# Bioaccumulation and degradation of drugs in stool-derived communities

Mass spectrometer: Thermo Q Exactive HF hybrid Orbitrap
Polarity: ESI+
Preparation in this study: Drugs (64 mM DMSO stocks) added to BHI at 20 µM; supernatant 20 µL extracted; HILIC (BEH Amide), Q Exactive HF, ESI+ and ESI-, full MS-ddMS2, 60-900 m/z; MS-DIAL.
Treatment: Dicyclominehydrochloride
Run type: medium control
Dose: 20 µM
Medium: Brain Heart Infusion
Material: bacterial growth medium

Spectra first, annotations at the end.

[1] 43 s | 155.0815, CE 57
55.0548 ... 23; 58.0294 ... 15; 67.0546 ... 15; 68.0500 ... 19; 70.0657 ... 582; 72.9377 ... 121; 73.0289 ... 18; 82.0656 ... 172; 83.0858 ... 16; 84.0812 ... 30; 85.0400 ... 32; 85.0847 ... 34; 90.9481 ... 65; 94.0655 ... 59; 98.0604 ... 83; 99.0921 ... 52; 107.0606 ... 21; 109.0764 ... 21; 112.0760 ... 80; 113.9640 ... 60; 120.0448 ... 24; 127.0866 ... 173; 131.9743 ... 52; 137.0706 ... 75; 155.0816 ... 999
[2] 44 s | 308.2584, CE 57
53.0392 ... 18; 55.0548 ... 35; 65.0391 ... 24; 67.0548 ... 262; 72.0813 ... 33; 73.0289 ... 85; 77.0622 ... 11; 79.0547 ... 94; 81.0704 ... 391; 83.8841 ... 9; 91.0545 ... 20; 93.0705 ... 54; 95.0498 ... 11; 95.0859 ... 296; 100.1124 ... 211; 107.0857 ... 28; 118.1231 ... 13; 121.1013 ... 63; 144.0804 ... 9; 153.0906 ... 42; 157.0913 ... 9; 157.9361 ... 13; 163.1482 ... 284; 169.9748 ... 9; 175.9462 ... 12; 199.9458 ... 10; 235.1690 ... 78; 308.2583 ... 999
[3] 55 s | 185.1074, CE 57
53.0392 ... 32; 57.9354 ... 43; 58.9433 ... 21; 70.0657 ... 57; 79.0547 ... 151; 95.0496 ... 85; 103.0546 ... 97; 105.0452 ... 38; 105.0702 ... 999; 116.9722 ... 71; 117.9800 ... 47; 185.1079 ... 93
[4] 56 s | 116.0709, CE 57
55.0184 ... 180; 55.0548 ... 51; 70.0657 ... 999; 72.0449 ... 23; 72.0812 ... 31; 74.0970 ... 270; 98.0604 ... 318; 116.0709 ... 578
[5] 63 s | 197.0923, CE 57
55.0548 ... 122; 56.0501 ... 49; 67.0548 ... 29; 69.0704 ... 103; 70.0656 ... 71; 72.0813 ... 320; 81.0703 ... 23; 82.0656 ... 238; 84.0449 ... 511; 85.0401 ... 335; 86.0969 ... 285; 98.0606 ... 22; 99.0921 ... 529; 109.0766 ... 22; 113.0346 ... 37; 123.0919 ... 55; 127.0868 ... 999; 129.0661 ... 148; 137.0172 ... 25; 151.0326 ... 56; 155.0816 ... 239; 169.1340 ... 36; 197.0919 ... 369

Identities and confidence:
1 (155.0815): The ion is C7H11N2O2+. Confidence 1.00.
Assigned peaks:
- 70.0657 = C4H8N+ loss of C3H3NO2
- 82.0656 = C5H8N+ loss of C2H3NO2
- 84.0812 = C5H10N+ loss of C2HNO2
- 85.0400 = C3H5N2O+ loss of C4H6O
- 94.0655 = C6H8N+ loss of CH3NO2
- 98.0604 = C5H8NO+ loss of C2H3NO
- 99.0921 = C5H11N2+ loss of C2O2
- 112.0760 = C6H10NO+ loss of HNCO
- 120.0448 = C7H6NO+ loss of H2O + NH3
- 127.0866 = C6H11N2O+ loss of CO
- 137.0706 = C7H9N2O+ loss of H2O
- 155.0816 = C7H11N2O2+ precursor
2 (308.2584): The ion is C19H34NO2+. Confidence 0.99.
Assigned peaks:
- 53.0392 = C4H5+
- 55.0548 = C4H7+
- 65.0391 = C5H5+
- 67.0548 = C5H7+
- 72.0813 = C4H10N+
- 73.0289 = C3H5O2+
- 79.0547 = C6H7+
- 81.0704 = C6H9+
- 91.0545 = C7H7+
- 93.0705 = C7H9+
- 95.0859 = C7H11+
- 100.1124 = C6H14N+
- 107.0857 = C8H11+
- 121.1013 = C9H13+ loss of C10H21NO2
- 153.0906 = C9H13O2+ loss of C10H21N
- 163.1482 = C12H19+ loss of C7H15NO2
- 308.2583 = C19H34NO2+ precursor
3 (185.1074): Likely formula C12H13N2 ([M]+, ion C12H13N2+).
Assigned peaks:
- 70.0657 = C4H8N+ loss of C8H5N
- 79.0547 = C6H7+ loss of C6H6N2
- 103.0546 = C8H7+ loss of C4H6N2
- 105.0702 = C8H9+ loss of C4H4N2
- 185.1079 = C12H13N2+ precursor
Possible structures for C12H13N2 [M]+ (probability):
- 0.43 1-[(3-methylphenyl)methyl]pyrazin-1-ium, Cc1cccc(C[n+]2ccncc2)c1
- 0.14 1-[(4-methylphenyl)methyl]pyrazin-1-ium, Cc1ccc(C[n+]2ccncc2)cc1
- 0.07 1-[(2-methylphenyl)methyl]pyrazin-1-ium, Cc1ccccc1C[n+]1ccncc1
- 0.04 1-(2-phenylethyl)pyrazin-1-ium, c1ccc(CC[n+]2ccncc2)cc1
- 0.32 not listed
4 (116.0709): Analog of 5-aminolevulinic acid (NCC(=O)CCC(=O)O); mass difference -15.9949, -O. Formula C5H9NO2, [M+H]+. The formula is firmer than the structure.
Assigned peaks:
- 55.0184 = C3H3O+ loss of C2H7NO
- 55.0548 = C4H7+ loss of CH3NO2
- 70.0657 = C4H8N+ loss of CH2O2
- 72.0449 = C3H6NO+ loss of C2H4O
- 98.0604 = C5H8NO+ loss of H2O
- 116.0709 = C5H10NO2+ precursor
5 (197.0923): The ion is C9H13N2O3+.
Assigned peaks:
- 55.0548 = C4H7+ loss of C5H6N2O3
- 56.0501 = C3H6N+ loss of C6H7NO3
- 69.0704 = C5H9+ loss of C4H4N2O3
- 70.0656 = C4H8N+ loss of C5H5NO3
- 72.0813 = C4H10N+ loss of C5H3NO3
- 82.0656 = C5H8N+ loss of C4H5NO3
- 84.0449 = C4H6NO+ loss of C5H7NO2
- 85.0401 = C3H5N2O+ loss of C6H8O2
- 99.0921 = C5H11N2+ loss of C4H2O3
- 123.0919 = C7H11N2+ loss of C2H2O3
- 127.0868 = C6H11N2O+ loss of C3H2O2
- 129.0661 = C5H9N2O2+ loss of C4H4O
- 155.0816 = C7H11N2O2+ loss of C2H2O
- 197.0919 = C9H13N2O3+ precursor
